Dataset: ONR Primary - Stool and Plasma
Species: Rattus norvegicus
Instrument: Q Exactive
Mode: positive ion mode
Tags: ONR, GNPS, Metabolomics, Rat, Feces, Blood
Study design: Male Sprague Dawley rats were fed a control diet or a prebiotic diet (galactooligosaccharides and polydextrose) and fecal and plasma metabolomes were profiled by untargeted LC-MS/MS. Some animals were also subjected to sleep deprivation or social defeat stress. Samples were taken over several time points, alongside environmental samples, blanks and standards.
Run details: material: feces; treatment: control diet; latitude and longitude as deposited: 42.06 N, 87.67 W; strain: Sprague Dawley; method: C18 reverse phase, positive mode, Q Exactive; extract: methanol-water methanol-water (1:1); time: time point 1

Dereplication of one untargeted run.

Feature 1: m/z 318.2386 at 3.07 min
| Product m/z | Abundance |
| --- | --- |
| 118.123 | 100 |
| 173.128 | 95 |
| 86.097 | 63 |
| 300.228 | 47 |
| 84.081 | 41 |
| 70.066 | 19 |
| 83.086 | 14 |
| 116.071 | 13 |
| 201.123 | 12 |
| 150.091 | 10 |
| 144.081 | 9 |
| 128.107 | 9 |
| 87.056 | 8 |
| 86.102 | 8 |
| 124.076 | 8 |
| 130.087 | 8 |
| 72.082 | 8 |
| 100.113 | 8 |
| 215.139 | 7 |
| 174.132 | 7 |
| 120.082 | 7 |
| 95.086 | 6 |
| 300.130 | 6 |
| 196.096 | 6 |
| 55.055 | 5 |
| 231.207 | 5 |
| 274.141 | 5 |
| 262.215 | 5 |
C15H32N3O4+; most likely C15H31N3O4 as [M+H]+. No structure assigned.

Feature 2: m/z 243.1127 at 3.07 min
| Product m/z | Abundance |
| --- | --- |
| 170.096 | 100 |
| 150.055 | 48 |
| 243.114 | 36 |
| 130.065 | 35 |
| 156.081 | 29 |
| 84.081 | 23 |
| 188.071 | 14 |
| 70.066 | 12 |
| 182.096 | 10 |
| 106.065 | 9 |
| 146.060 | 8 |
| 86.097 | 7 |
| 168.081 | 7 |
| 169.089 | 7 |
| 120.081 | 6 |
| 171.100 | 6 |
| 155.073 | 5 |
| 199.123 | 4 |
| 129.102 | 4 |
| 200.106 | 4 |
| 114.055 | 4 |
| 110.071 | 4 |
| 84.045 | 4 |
Tentative composition C14H15N2O2+.

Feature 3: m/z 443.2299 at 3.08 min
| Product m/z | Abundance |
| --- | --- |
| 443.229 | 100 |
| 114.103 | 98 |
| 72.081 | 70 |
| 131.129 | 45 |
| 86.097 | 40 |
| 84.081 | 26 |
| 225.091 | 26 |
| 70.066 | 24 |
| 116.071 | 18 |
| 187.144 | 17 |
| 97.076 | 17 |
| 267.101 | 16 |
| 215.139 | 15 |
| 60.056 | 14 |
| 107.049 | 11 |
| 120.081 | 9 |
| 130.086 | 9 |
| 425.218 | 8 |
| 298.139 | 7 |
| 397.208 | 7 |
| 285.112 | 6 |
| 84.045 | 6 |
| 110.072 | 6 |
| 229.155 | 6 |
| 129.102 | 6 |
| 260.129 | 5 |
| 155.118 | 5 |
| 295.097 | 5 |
C23H31N4O5+; most likely C23H30N4O5 as [M+H]+. No structure assigned.
